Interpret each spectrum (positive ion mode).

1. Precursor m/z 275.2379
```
(81.071,214) [C6H9+]
(95.086,330) [C7H11+]
(107.087,213) [C8H11+]
(109.102,336) [C8H13+]
(119.087,223) [C9H11+]
(123.118,310) [C9H15+]
(133.102,213) [C10H13+]
(135.118,237) [C10H15+]
(145.102,182) [C11H13+]
(147.118,288) [C11H15+]
(149.134,222) [C11H17+]
(201.165,399) [C15H21+ (C4H10O lost)]
(257.228,999) [C19H29+ (H2O lost)]
(275.239,787) [C19H31O+ precursor]
```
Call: Ion formula C19H31O+; adduct and structure open. RT = 19.1 min

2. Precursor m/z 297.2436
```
(57.071,541) [C4H9+]
(67.055,395) [C5H7+]
(69.071,341) [C5H9+]
(71.087,453) [C5H11+]
(81.034,413) [C5H5O+]
(81.071,734) [C6H9+]
(83.086,424) [C6H11+]
(95.050,637) [C6H7O+]
(95.086,999) [C7H11+]
(97.102,376) [C7H13+]
(109.102,645) [C8H13+]
(121.102,301) [C9H13+]
(123.118,317) [C9H15+]
(279.232,352) [C18H31O2+ (H2O lost)]
```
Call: Ion formula C18H33O3+; adduct and structure open. RT = 19.2 min

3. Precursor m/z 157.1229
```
(55.055,330) [C4H7+]
(69.071,999) [C5H9+ (C4H8O2 lost)]
(81.071,234) [C6H9+ (C3H8O2 lost)]
(83.050,212) [C5H7O+ (C4H10O lost)]
(83.086,362) [C6H11+ (C3H6O2 lost)]
(93.071,492) [C7H9+ (C2H8O2 lost)]
(95.086,334) [C7H11+ (C2H6O2 lost)]
(97.066,458) [C6H9O+ (C3H8O lost)]
(97.102,679) [C7H13+ (C2H4O2 lost)]
(111.081,287) [C7H11O+ (C2H6O lost)]
(111.118,315) [C8H15+ (CH2O2 lost)]
(121.102,231) [C9H13+ (2 H2O lost)]
(139.076,219)
(139.113,488) [C9H15O+ (H2O lost)]
```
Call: Ion C9H17O2+, likely [M+H]+ of C9H16O2; structure open. RT = 19.2 min.
Chance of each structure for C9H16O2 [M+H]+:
  Delta-nonalactone, CCCCC1CCCC(=O)O1: 0.14
  -Nonanolactone, CCCCCC1CCC(=O)O1: 0.14
  3-Methyl-4-octanolide, CCCCC1OC(=O)CC1C: 0.05
  4-Hydroxynonenal, CCCCCC(O)C=CC=O: 0.03
  something else: 0.64

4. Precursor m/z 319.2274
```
(57.071,93) [C4H9+]
(81.071,82) [C6H9+]
(93.070,87) [C7H9+]
(95.086,287) [C7H11+]
(109.102,539) [C8H13+]
(121.102,108) [C9H13+]
(165.091,88) [C10H13O2+]
(205.123,183) [C13H17O2+]
(219.139,82) [C14H19O2+]
(255.211,259) [C19H27+ (CH2O2 + H2O lost)]
(273.222,388) [C19H29O+ (CH2O2 lost)]
(283.208,102) [C20H27O+ (2 H2O lost)]
(301.218,260) [C20H29O2+ (H2O lost)]
(319.228,999) [C20H31O3+ precursor]
```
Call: Ion formula C20H31O3+; adduct and structure open. RT = 19.2 min

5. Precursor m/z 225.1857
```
(55.055,59) [C4H7+]
(57.071,124) [C4H9+]
(67.055,135) [C5H7+]
(69.071,127) [C5H9+]
(71.050,334) [C4H7O+]
(71.086,154) [C5H11+]
(81.071,287) [C6H9+]
(83.086,91) [C6H11+]
(85.102,91) [C6H13+]
(95.086,331) [C7H11+]
(97.102,112) [C7H13+]
(109.102,185) [C8H13+]
(123.118,106) [C9H15+]
(197.191,999) [C13H25O+ (CO lost)]
```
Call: Ion formula C14H25O2+; adduct and structure open. Likely class: Fatty Acyls. RT = 19.2 min

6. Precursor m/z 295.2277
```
(67.055,330) [C5H7+]
(71.086,326) [C5H11+]
(81.071,903) [C6H9+]
(93.071,394) [C7H9+]
(95.086,999) [C7H11+]
(97.102,271) [C7H13+]
(107.086,481) [C8H11+]
(109.102,811) [C8H13+]
(121.102,514) [C9H13+]
(133.102,294) [C10H13+]
(135.117,604) [C10H15+]
(149.133,279) [C11H17+]
(277.217,904) [C18H29O2+ (H2O lost)]
(295.228,404) [C18H31O3+ precursor]
```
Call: Ion formula C18H31O3+; adduct and structure open. RT = 19.2 min

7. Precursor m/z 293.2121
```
(79.055,358) [C6H7+]
(81.071,363) [C6H9+]
(93.071,364) [C7H9+]
(95.086,421) [C7H11+]
(97.102,309) [C7H13+]
(107.086,680) [C8H11+]
(109.102,401) [C8H13+]
(119.086,302) [C9H11+]
(121.102,397) [C9H13+]
(133.102,371) [C10H13+]
(147.117,348) [C11H15+]
(149.097,999) [C10H13O+]
(275.202,696) [C18H27O2+ (H2O lost)]
(293.213,346) [C18H29O3+ precursor]
```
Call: Ion formula C18H29O3+; adduct and structure open. RT = 19.2 min

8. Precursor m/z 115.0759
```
(55.055,193) [C4H7+ (C2H4O2 lost)]
(57.034,58) [C3H5O+ (C3H6O lost)]
(59.050,86) [C3H7O+ (C3H4O lost)]
(69.071,999) [C5H9+ (CH2O2 lost)]
(70.066,54)
(71.050,25)
(73.066,168) [C4H9O+ (C2H2O lost)]
(75.027,66)
(93.037,61)
(97.066,394) [C6H9O+ (H2O lost)]
(115.076,161) [C6H11O2+ precursor]
```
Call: Ion C6H11O2+, likely [M+H]+ of C6H10O2; structure open. Likely class: Lactones. RT = 19.2 min

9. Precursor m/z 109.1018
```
(56.942,39)
(67.055,999) [C5H7+ (C3H6 lost)]
(79.055,155) [C6H7+ (C2H6 lost)]
(81.034,723)
(81.071,571) [C6H9+ (C2H4 lost)]
(82.066,54)
(87.005,56)
(88.005,48)
(109.102,677) [C8H13+ precursor]
```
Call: Ion formula C8H13+; adduct and structure open. RT = 19.2 min

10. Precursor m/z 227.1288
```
(57.071,424) [C4H9+]
(69.071,754) [C5H9+]
(71.087,311) [C5H11+]
(81.071,284) [C6H9+]
(83.086,542) [C6H11+]
(95.086,678) [C7H11+]
(97.102,464) [C7H13+]
(109.102,401) [C8H13+]
(121.102,999) [C9H13+]
(123.082,456) [C8H11O+]
(135.118,419) [C10H15+ (C2H4O4 lost)]
(169.086,329) [C9H13O3+ (C3H6O lost)]
(191.180,297)
(209.191,255)
```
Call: Ion C12H19O4+, likely [M+H]+ of C12H18O4; structure open. RT = 19.2 min.
Chance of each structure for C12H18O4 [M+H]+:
  bis(prop-2-enyl) hexanedioate, C=CCOC(=O)CCCCC(=O)OCC=C: 0.21
  bis(prop-2-enyl) 2-propylpropanedioate, C=CCOC(=O)C(CCC)C(=O)OCC=C: 0.14
  bis(prop-2-enyl) 2-methylpentanedioate, C=CCOC(=O)CCC(C)C(=O)OCC=C: 0.04
  bis(prop-2-enyl) 2-propan-2-ylpropanedioate, C=CCOC(=O)C(C(=O)OCC=C)C(C)C: 0.04
  something else: 0.57

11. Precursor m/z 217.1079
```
(55.055,29)
(69.071,170) [C5H9+]
(83.050,70) [C5H7O+]
(83.086,34)
(89.061,144) [C4H9O2+]
(101.060,118) [C5H9O2+]
(111.045,627) [C6H7O2+]
(111.118,134) [C8H15+]
(129.055,110) [C6H9O3+ (C4H8O2 lost)]
(129.070,29)
(155.071,882) [C8H11O3+ (C2H6O2 lost)]
(173.082,999) [C8H13O4+ (C2H4O lost)]
(199.097,108) [C10H15O4+ (H2O lost)]
(217.107,728) [C10H17O5+ precursor]
```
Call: Tentative composition C10H17O5+. RT = 19.2 min

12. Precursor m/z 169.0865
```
(57.071,203) [C4H9+]
(69.071,224) [C5H9+]
(81.071,656) [C6H9+ (C3H4O3 lost)]
(93.071,365) [C7H9+ (C2H4O3 lost)]
(95.087,353) [C7H11+ (C2H2O3 lost)]
(107.086,946) [C8H11+ (CH2O3 lost)]
(109.066,999) [C7H9O+ (C2H4O2 lost)]
(109.102,381)
(111.045,234) [C6H7O2+ (C3H6O lost)]
(123.081,522) [C8H11O+ (CH2O2 lost)]
(123.117,509)
(133.102,265)
(151.112,266)
(169.088,217) [C9H13O3+ precursor]
```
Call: Ion formula C9H13O3+; adduct and structure open. RT = 19.2 min

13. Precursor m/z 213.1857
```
(57.071,371) [C4H9+]
(69.071,809) [C5H9+]
(71.087,315) [C5H11+]
(81.071,402) [C6H9+]
(83.086,746) [C6H11+]
(93.071,363) [C7H9+]
(95.086,359) [C7H11+]
(97.102,477) [C7H13+]
(107.086,336) [C8H11+]
(109.102,343) [C8H13+]
(121.102,352)
(135.117,999) [C10H15+ (C3H10O2 lost)]
(177.164,402) [C13H21+ (2 H2O lost)]
(213.186,461) [C13H25O2+ precursor]
```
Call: Ion formula C13H25O2+; adduct and structure open. RT = 19.2 min

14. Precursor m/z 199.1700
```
(55.055,175) [C4H7+]
(57.071,112) [C4H9+]
(69.071,999) [C5H9+]
(71.086,91) [C5H11+]
(81.071,134) [C6H9+]
(83.086,299) [C6H11+]
(93.071,93) [C7H9+]
(95.086,119) [C7H11+]
(97.102,207) [C7H13+]
(107.086,100) [C8H11+ (C4H12O2 lost)]
(111.118,590) [C8H15+ (C4H8O2 lost)]
(121.102,114) [C9H13+ (C3H10O2 lost)]
(123.081,69)
(163.149,154) [C12H19+ (2 H2O lost)]
```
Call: Ion formula C12H23O2+; adduct and structure open. RT = 19.2 min

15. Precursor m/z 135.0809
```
(59.050,160) [C3H7O+ (C6H4 lost)]
(73.029,42)
(73.066,738)
(79.055,228) [C6H7+ (C3H4O lost)]
(89.061,150)
(91.055,60) [C7H7+ (C2H4O lost)]
(93.071,149) [C7H9+ (C2H2O lost)]
(95.050,461) [C6H7O+ (C3H4 lost)]
(105.045,64)
(107.050,999) [C7H7O+ (C2H4 lost)]
(107.086,385) [C8H11+ (CO lost)]
(135.081,455) [C9H11O+ precursor]
```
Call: Ion formula C9H11O+; adduct and structure open. RT = 19.3 min

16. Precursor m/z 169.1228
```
(69.071,157) [C5H9+]
(81.071,587) [C6H9+ (C4H8O2 lost)]
(93.071,318) [C7H9+ (C3H8O2 lost)]
(95.086,293) [C7H11+ (C3H6O2 lost)]
(107.086,999) [C8H11+ (C2H6O2 lost)]
(109.065,966) [C7H9O+ (C3H8O lost)]
(109.102,340) [C8H13+ (C2H4O2 lost)]
(111.045,207) [C6H7O2+ (C4H10 lost)]
(123.081,360) [C8H11O+ (C2H6O lost)]
(123.117,429) [C9H15+ (CH2O2 lost)]
(127.076,134) [C7H11O2+ (C3H6 lost)]
(133.102,75) [C10H13+ (2 H2O lost)]
(151.113,232) [C10H15O+ (H2O lost)]
(169.123,117) [C10H17O2+ precursor]
```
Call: Ion C10H17O2+, likely [M+H]+ of C10H16O2; structure open. RT = 19.3 min.
Chance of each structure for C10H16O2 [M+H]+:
  diosphenol, CC1=C(O)C(=O)C(C(C)C)CC1: 0.11
  Geranic acid, CC(C)=CCCC(C)=CC(=O)O: 0.05
  Massoia lactone, CCCCCC1CC=CC(=O)O1: 0.04
  something else: 0.80

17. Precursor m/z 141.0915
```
(57.034,233) [C3H5O+ (C5H8O lost)]
(57.071,230) [C4H9+ (C4H4O2 lost)]
(67.055,328) [C5H7+ (C3H6O2 lost)]
(71.050,124) [C4H7O+ (C4H6O lost)]
(81.071,539) [C6H9+ (C2H4O2 lost)]
(85.029,118) [C4H5O2+ (C4H8 lost)]
(95.050,232) [C6H7O+ (C2H6O lost)]
(95.086,999) [C7H11+ (CH2O2 lost)]
(97.065,126) [C6H9O+ (C2H4O lost)]
(99.045,117) [C5H7O2+ (C3H6 lost)]
(99.081,263) [C6H11O+ (C2H2O lost)]
(123.081,395) [C8H11O+ (H2O lost)]
(123.118,230)
(141.091,335) [C8H13O2+ precursor]
```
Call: Ion C8H13O2+, likely [M+H]+ of C8H12O2; structure open. RT = 19.3 min

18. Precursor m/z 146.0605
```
(64.928,58)
(91.055,59) [C7H7+ (C2HNO lost)]
(118.066,999) [C8H8N+ (CO lost)]
(123.965,330)
(146.061,963) [C9H8NO+ precursor]
```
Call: Ion formula C9H8NO+; adduct and structure open. RT = 19.3 min

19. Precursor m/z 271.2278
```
(55.055,331) [C4H7+]
(57.071,310) [C4H9+]
(67.055,257) [C5H7+]
(69.071,701) [C5H9+]
(71.086,252) [C5H11+]
(81.071,607) [C6H9+]
(83.087,653) [C6H11+]
(85.102,264) [C6H13+]
(95.086,999) [C7H11+]
(97.102,521) [C7H13+]
(98.985,344)
(109.102,599) [C8H13+]
(123.117,473) [C9H15+]
(135.117,290) [C10H15+]
```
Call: Ion formula C16H31O3+; adduct and structure open. RT = 19.3 min

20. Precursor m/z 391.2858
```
(57.071,95) [C4H9+]
(71.086,108) [C5H11+]
(95.086,92) [C7H11+]
(107.086,106) [C8H11+]
(109.102,97) [C8H13+]
(121.102,100) [C9H13+]
(145.102,111) [C11H13+]
(149.024,699) [C8H5O3+]
(159.117,145) [C12H15+]
(199.149,103) [C15H19+]
(213.164,124) [C16H21+]
(273.186,201) [C18H25O2+]
(337.254,124) [C24H33O+ (3 H2O lost)]
(355.264,999) [C24H35O2+ (2 H2O lost)]
```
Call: Ion C24H39O4+, likely [M+H]+ of C24H38O4; structure open. RT = 19.3 min.
Chance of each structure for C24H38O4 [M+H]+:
  3beta,7beta-Dihydroxychol-5-en-24-oic Acid, CC(CCC(=O)O)C1CCC2C3C(O)C=C4CC(O)CCC4(C)C3CCC12C: 0.05
  3beta,6beta-Dihydroxychol-4-en-24-oic Acid, CC(CCC(=O)O)C1CCC2C3CC(O)C4=CC(O)CCC4(C)C3CCC12C: 0.04
  3beta-Hydroxy-11-oxo-5beta-cholan-24-oic Acid, CC(CCC(=O)O)C1CCC2C3CCC4CC(O)CCC4(C)C3C(=O)CC12C: 0.04
  something else: 0.87

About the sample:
Organism or sample type: Mus musculus
Mass spectrometer: Q-Exactive
Study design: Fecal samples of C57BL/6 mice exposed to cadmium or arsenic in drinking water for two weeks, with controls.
Sample: time: 2 weeks exposure; material: feces; strain: C57BL/6; medium: drinking water; method: nanoLC Q-Exactive positive DDA
Title: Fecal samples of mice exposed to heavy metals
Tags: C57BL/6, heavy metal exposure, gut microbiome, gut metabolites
